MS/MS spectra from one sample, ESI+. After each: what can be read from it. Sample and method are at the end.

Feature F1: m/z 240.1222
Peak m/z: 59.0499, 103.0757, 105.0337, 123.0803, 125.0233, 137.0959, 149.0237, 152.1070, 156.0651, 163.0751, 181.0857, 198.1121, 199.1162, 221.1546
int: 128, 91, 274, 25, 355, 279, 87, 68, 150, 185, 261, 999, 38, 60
ann: -, -, -, -, C6H5O3+, C9H13O+, -, C9H14NO+ loss of C3H4O3, C7H10NO3+ loss of C5H8O, -, C10H13O3+ loss of C2H5NO, C10H16NO3+ loss of C2H2O, -, -
Best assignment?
C12H17NO4, [M+H]+: N-[1-(4-methoxy-6-oxopyran-2-yl)-2-methylpropyl]acetamide or an isomer (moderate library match). COc1cc(C(NC(C)=O)C(C)C)oc(=O)c1. Belongs to Pyrans. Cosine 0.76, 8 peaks. tR 7.8 min.

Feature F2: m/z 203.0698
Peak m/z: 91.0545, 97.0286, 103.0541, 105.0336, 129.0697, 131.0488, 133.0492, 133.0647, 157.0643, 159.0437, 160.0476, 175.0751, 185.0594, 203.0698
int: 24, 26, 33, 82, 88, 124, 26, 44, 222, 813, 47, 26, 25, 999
ann: -, -, C8H7+, C7H5O+ loss of C5H6O2, C10H9+ loss of C2H2O3, C9H7O+ loss of C3H4O2, -, C9H9O+ loss of C3H2O2, C11H9O+ loss of CH2O2, C10H7O2+ loss of C2H4O, -, -, -, C12H11O3+ (precursor)
What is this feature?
Ion formula C12H11O3+; adduct and structure open. (p = 1.00). tR 7.8 min.

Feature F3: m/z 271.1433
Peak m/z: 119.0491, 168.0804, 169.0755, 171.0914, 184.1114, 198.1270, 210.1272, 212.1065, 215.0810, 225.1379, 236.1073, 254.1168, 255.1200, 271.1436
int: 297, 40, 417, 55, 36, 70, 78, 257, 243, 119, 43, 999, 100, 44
ann: C8H7O+, -, C11H9N2+, C11H11N2+, -, C14H16N+ loss of C2H3NO2, C15H16N+ loss of CH3NO2, C14H14NO+ loss of C2H5NO, C12H11N2O2+ loss of C4H8, C15H17N2+ loss of CH2O2, C16H14NO+ loss of H2O + NH3, C16H16NO2+ loss of NH3, -, C16H19N2O2+ (precursor)
Identity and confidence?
C16H19N2O2+; most likely C16H18N2O2 as [M+H]+. No structure assigned. (p = 0.88). tR 7.8 min.
Chance of each structure for C16H18N2O2 [M+H]+: clavicipitic acid, CC(C)=CC1NC(C(=O)O)Cc2c[nH]c3cccc1c23 24% | CC1=CCc2cccc3[nH]cc(c23)CC(C(=O)O)NC1 5% | CC(C)=CCc1cccc2c(CC(=N)C(=O)O)c[nH]c12 (in silico) 5% | C=C(C)C=Cc1cccc2[nH]cc(CC(N)C(=O)O)c12 4% | other 62%

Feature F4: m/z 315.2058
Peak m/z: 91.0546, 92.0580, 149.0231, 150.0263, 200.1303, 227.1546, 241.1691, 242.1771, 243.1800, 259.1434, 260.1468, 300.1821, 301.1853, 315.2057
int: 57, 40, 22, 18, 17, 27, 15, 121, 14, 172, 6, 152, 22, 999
ann: C7H7+, -, -, -, -, C15H19N2+ loss of C4H8O2, C16H21N2+ loss of C3H6O2, C16H22N2+•, -, C15H19N2O2+ loss of C4H8, -, C18H24N2O2+•, -, C19H27N2O2+ (precursor)
Annotation?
Best ion formula, uncertain: C19H27N2O2+. (p = 0.65). tR 7.8 min.

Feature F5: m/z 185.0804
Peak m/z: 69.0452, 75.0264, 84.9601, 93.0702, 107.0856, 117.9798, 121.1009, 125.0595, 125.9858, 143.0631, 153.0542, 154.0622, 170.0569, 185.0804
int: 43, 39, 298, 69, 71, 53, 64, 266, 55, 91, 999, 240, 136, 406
ann: -, -, -, C7H9+ loss of C2H4O4, C8H11+ loss of CH2O4, -, -, C7H9O2+ loss of C2H4O2, -, -, C8H9O3+ loss of CH4O, C8H10O3+•, C8H10O4+•, C9H13O4+ (precursor)
What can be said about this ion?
C9H13O4+; most likely C9H12O4 as [M+H]+. No structure assigned. (p = 0.96). tR 7.9 min.

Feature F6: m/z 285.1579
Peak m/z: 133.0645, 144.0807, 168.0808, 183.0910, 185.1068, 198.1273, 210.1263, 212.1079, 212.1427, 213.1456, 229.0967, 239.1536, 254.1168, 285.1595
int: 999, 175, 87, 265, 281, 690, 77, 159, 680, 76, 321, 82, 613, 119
ann: C9H9O+, C10H10N+, C12H10N+, C12H11N2+, C12H13N2+, C14H16N+ loss of C3H5NO2, -, C14H14NO+ loss of C3H7NO, C15H18N+ loss of C2H3NO2, -, C13H13N2O2+ loss of C4H8, C16H19N2+ loss of CH2O2, C16H16NO2+ loss of CH5N, C17H21N2O2+ (precursor)
What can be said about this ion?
C17H21N2O2+; most likely C17H20N2O2 as [M+H]+. No structure assigned. (p = 0.96). tR 7.9 min.
Chance of each structure for C17H20N2O2 [M+H]+: Penipaline A, CC(C)=CCc1cccc2c3c([nH]c12)CNC(C(=O)O)C3 36% | CC(C)=CC1c2cccc3[nH]cc(c23)CC(C(=O)O)N1C (in silico) 4% | other 60%

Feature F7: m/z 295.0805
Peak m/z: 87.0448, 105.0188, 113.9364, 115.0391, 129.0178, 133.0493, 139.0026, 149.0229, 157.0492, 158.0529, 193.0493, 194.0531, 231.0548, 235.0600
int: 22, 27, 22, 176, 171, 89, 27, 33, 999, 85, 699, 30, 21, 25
ann: -, -, -, C5H7O3+, C5H5O4+, C5H9O4+, -, -, C7H9O4+, -, C10H9O4+, -, -, -
Identity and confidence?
Best ion formula, uncertain: C14H15O7+. (p = 0.89). tR 7.9 min.

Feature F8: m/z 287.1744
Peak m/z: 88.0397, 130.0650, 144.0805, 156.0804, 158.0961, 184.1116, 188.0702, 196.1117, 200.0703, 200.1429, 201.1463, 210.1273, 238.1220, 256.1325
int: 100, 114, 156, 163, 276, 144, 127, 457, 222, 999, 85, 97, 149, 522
ann: C3H6NO2+, C9H8N+, C10H10N+, C11H10N+, C11H12N+, C13H14N+, C11H10NO2+ loss of C6H13N, C14H14N+ loss of C3H9NO2, C12H10NO2+ loss of C5H13N, C14H18N+ loss of C3H5NO2, -, C15H16N+ loss of C2H7NO2, C16H16NO+ loss of CH7NO, C16H18NO2+ loss of CH5N
Best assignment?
C17H23N2O2+; most likely C17H22N2O2 as [M+H]+. No structure assigned. (p = 0.99). tR 7.9 min.
Chance of each structure for C17H22N2O2 [M+H]+: CNC(Cc1c[nH]c2cccc(CC=C(C)C)c12)C(=O)O 27% | CC(C)=CCC12CC(C(=O)O)N(C)C1Nc1ccccc12 (in silico) 5% | other 68%

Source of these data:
Organisms in the study include: Bacteria, Fungi
MS platform: Q Exactive Plus
Setting: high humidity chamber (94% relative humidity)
Material: building material coupon swab
Project: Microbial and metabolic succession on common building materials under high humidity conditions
Keywords: metabolomics, built environment
